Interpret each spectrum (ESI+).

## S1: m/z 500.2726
strong (>30%): 86.0965 [C5H12N+] 286.1396 [C12H20N3O5+]
medium (5-30%): 72.0811 [C4H10N+] 116.0707 [C5H10NO2+] 258.1443 [C11H20N3O4+] 70.0655 [C4H8N+] 215.1391 [C10H19N2O3+] 385.2087 [C17H29N4O6+ loss of C5H9NO2] 357.2140 [C16H29N4O5+ loss of C6H9NO3] 84.0809 [C5H10N+]
What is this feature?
Ion C22H38N5O8+, likely [M+H]+ of C22H37N5O8; structure open. Observed at 2.3 min.

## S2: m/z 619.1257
strong (>30%): 203.0313 [C9H8NaO4+] 229.0471 [C11H10NaO4+] 207.0652 [C11H11O4+] 413.0689 181.0495 [C9H9O4+] 175.0390 [C10H7O3+]
medium (5-30%): 147.0441 [C9H7O2+] 119.0493 [C8H7O+] 619.1279 [C26H28NaO16+ (precursor)] 233.0268 [C6H10NaO8+]
Identity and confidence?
Ion C26H28NaO16+, likely [M+Na]+ of C26H28O16; structure open. Observed at 2.2 min.
Chance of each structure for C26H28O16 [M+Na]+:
- COc1cc(C=CC(=O)OC(C(=O)O)C(O)C(O)C(OC(=O)c2cc(OC)c(O)c(OC)c2)C(=O)O)cc(OC)c1O (in silico) 15%
- none of these 85%

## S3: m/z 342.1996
strong (>30%): 86.0965 [C5H12N+] 116.0706 [C5H10NO2+] 151.0390 [C8H7O3+ loss of C8H21N3O2]
medium (5-30%): 130.0863 [C6H12NO2+] 70.0655 [C4H8N+] 85.0285 [C4H5O2+] 84.0809 [C5H10N+] 72.0811 [C4H10N+] 229.1547 [C11H21N2O3+ loss of C5H7NO2] 135.0803 [C9H11O+]
What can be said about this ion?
Ion C16H28N3O5+, likely [M+H]+ of C16H27N3O5; structure open. Observed at 2.3 min.

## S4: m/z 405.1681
strong (>30%): 167.1067 [C10H15O2+]
medium (5-30%): 139.1117 [C9H15O+] 140.0705 [C7H10NO2+] 242.1386 [C12H20NO4+ loss of C5H9NO3S] 168.0655 [C8H10NO3+] 168.1100 186.0760 [C8H12NO4+] 86.0966 [C5H12N+] 84.0808 [C5H10N+] 83.0492 [C5H7O+]
What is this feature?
Ion formula C17H29N2O7S+; adduct and structure open. Another ion of the same compound would help confirm this. Observed at 2.3 min.

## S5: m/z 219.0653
strong (>30%): 219.0654 [C12H11O4+ (precursor)] 175.0753 [C11H11O2+ loss of CO2] 173.0597 [C11H9O2+ loss of CH2O2] 129.0698 [C10H9+ loss of C2H2O4] 201.0544 [C12H9O3+ loss of H2O] 157.0648 [C11H9O+ loss of CH2O3] 160.0518 [C10H8O2+•] 161.0598 [C10H9O2+ loss of C2H2O2]
medium (5-30%): 105.0698 [C8H9+ loss of C4H2O4] 147.0801 [C10H11O+ loss of C2O3]
Annotation?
C12H11O4+ fits the precursor and fragments; [M+H]+ of C12H10O4. Structure not assigned. Observed at 2.3 min.

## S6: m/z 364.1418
strong (>30%): 122.0270 [C3H8NO2S+] 229.0892 [C11H17O3S+ loss of C4H9NO4] 225.1122 [C12H17O4+ loss of C3H9NO3S] 282.1152 [C14H20NO3S+ loss of CH6O4]
medium (5-30%): 202.0166 [C7H8NO4S+ loss of C8H18O3] 364.1422 [C15H26NO7S+ (precursor)] 328.1208 [C15H22NO5S+ loss of 2 H2O] 76.0218 [C2H6NS+] 189.0910 [C12H13O2+ loss of C3H13NO5S] 267.1313
Best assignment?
Ion C15H26NO7S+, likely [M+H]+ of C15H25NO7S; structure open. Likely class: Carboxylic acids and derivatives. Observed at 2.3 min.

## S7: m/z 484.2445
strong (>30%): 177.0546 [C10H9O3+] 234.1124 [C13H16NO3+] 322.2120 [C17H28N3O3+ loss of C9H6O3] 484.2439 [C26H34N3O6+ (precursor)] 220.0969 [C12H14NO3+] 72.0810 [C4H10N+] 163.0390 [C9H7O3+] 308.1960 [C16H26N3O3+ loss of C10H8O3]
medium (5-30%): 145.0283 [C9H5O2+] 305.1846 [C17H25N2O3+ loss of C9H9NO3]
Identity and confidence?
Ion formula C26H34N3O6+; adduct and structure open. Observed at 2.4 min.

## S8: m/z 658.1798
strong (>30%): 146.0601 [C9H8NO+]
medium (5-30%): 147.0638 86.0966 [C5H12N+] 70.0655 [C4H8N+] 174.0550 [C10H8NO2+] 192.0657 [C10H10NO3+] 84.0808 [C5H10N+]
weak (<5%): 323.0876 72.0811 305.0766
Annotation?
The ion is best explained as C19H36N3O22+. Observed at 2.4 min.

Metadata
Source: Mus musculus
Acquired on: Q Exactive
Study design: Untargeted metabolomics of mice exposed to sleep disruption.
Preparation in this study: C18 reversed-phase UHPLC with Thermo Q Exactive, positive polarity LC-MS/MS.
Strain: C57BL/6N
Method: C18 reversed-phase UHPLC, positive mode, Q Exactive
Treatment: sleep disruption (group not specified)
Dataset: ONR MouseStudy
Accession: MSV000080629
